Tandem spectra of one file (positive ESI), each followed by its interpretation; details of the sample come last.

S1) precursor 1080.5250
[163.112 -- 7.7 C11H15O+ / 179.143 -- 4.6 C12H19O+ / 217.159 -- 7.4 C15H21O+ / 235.169 -- 9.8 C15H23O2+ / 292.118 -- 5.1 C15H18NO5+ / 298.107 -- 13.4 C17H16NO4+ / 316.118 -- 14.7 C17H18NO5+ / 342.097 -- 4.8 C18H16NO6+ / 352.190 -- 29.4 C22H26NO3+ / 370.201 -- 10.7 C22H28NO4+ / 460.212 -- 11.8 C28H30NO5+ / 478.222 -- 100.0 C28H32NO6+ / 479.225 -- 13.4 / 496.233 -- 60.4 C28H34NO7+ / 497.236 -- 7.6]
Interpretation: Ion formula C56H78N3O18+; adduct and structure open. Another ion of the same compound would help confirm this. Observed at 5.0 min.

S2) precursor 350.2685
[105.070 -- 6.8 C8H9+ / 107.086 -- 4.9 C8H11+ / 109.101 -- 7.6 C8H13+ / 119.086 -- 9.2 C9H11+ / 130.086 -- 100.0 C6H12NO2+ / 133.101 -- 7.3 C10H13+ / 147.117 -- 13.8 C11H15+ / 161.132 -- 45.6 C12H17+ / 175.148 -- 6.3 C13H19+ / 203.179 -- 55.3 C15H23+ / 332.258 -- 14.4 C21H34NO2+ loss of H2O / 350.269 -- 13.8 C21H36NO3+ precursor]
Interpretation: Ion formula C21H36NO3+; adduct and structure open. Observed at 4.9 min.

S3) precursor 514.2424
[107.085 -- 17.4 C8H11+ / 121.101 -- 46.7 C9H13+ / 123.080 -- 15.2 C8H11O+ / 135.117 -- 28.4 C10H15+ / 145.101 -- 12.3 C11H13+ / 163.112 -- 55.4 C11H15O+ / 166.086 -- 15.9 C9H12NO2+ / 181.122 -- 14.3 C11H17O2+ / 190.086 -- 25.0 C11H12NO2+ / 205.122 -- 13.0 C13H17O2+ / 216.065 -- 31.5 C12H10NO3+ / 274.107 -- 14.4 C15H16NO4+ / 298.107 -- 78.3 C17H16NO4+ / 316.118 -- 100.0 C17H18NO5+ / 324.086 -- 18.2 C18H14NO5+ / 337.109 -- 11.4 / 342.097 -- 21.0 C18H16NO6+ / 352.191 -- 65.1 C22H26NO3+ / 370.201 -- 15.8 C22H28NO4+ / 460.212 -- 22.8 C28H30NO5+ loss of 3 H2O / 478.222 -- 52.8 C28H32NO6+ loss of 2 H2O / 496.233 -- 11.4 C28H34NO7+ loss of H2O]
Interpretation: Likely formula C28H35NO8 ([M+H]+, ion C28H36NO8+). Observed at 4.9 min.
Possible structures for C28H35NO8 [M+H]+ (probability): CCC1C=CC(O)C(C)OC(=O)C(C)=CCC(=O)Nc2cc(O)cc3c2OC2(CC1)CC(=O)C(C)C3O2 0.10; CCC1C=CC(C(C)O)OC(=O)C(C)=CCC(=O)Nc2cc(O)cc3c2OC2(CC1)CC(=O)C(C)C3O2 0.04; not listed 0.86

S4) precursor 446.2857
[113.071 -- 12.2 C5H9N2O+ / 114.055 -- 6.5 C5H8NO2+ / 115.087 -- 28.1 C5H11N2O+ / 125.096 -- 10.1 C8H13O+ / 159.076 -- 66.9 C6H11N2O3+ / 225.160 -- 4.5 C12H21N2O2+ / 239.175 -- 21.2 C13H23N2O2+ / 255.134 -- 21.5 C12H19N2O4+ / 257.186 -- 9.3 C13H25N2O3+ / 269.149 -- 35.8 C13H21N2O4+ / 283.165 -- 100.0 C14H23N2O4+ / 284.168 -- 7.1 / 287.160 -- 5.2 C13H23N2O5+ / 292.227 -- 5.4 C18H30NO2+ / 297.181 -- 5.5 C15H25N2O4+ / 301.176 -- 30.9 C14H25N2O5+ / 385.270 -- 5.5 C20H37N2O5+ loss of CH3NO2]
Interpretation: Ion formula C21H40N3O7+; adduct and structure open. Observed at 5.0 min.

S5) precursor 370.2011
[107.086 -- 8.2 C8H11+ / 119.085 -- 7.2 C9H11+ / 121.101 -- 22.6 C9H13+ / 123.080 -- 22.6 C8H11O+ / 135.117 -- 13.5 C10H15+ / 145.101 -- 9.5 C11H13+ / 163.112 -- 23.2 C11H15O+ / 166.086 -- 8.6 C9H12NO2+ / 181.122 -- 11.9 C11H17O2+ / 190.086 -- 83.3 C11H12NO2+ / 192.065 -- 7.7 C10H10NO3+ / 205.122 -- 6.2 C13H17O2+ / 216.066 -- 31.7 C12H10NO3+ / 244.097 -- 12.7 C14H14NO3+ / 252.243 -- 13.6 / 308.306 -- 8.0 / 326.280 -- 19.7 / 334.180 -- 14.6 C22H24NO2+ loss of 2 H2O / 352.191 -- 76.2 C22H26NO3+ loss of H2O / 352.284 -- 6.1 / 353.194 -- 8.7 / 370.201 -- 100.0 C22H28NO4+ precursor]
Interpretation: Ion formula C22H28NO4+; adduct and structure open. Observed at 5.0 min.

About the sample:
Organism or sample type: Streptomyces sp.
Acquired on: Q Exactive
Time: 14 days
Extract: methanol
Method: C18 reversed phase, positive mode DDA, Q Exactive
Medium: ISP-2 agar
Material: culture extract
Project: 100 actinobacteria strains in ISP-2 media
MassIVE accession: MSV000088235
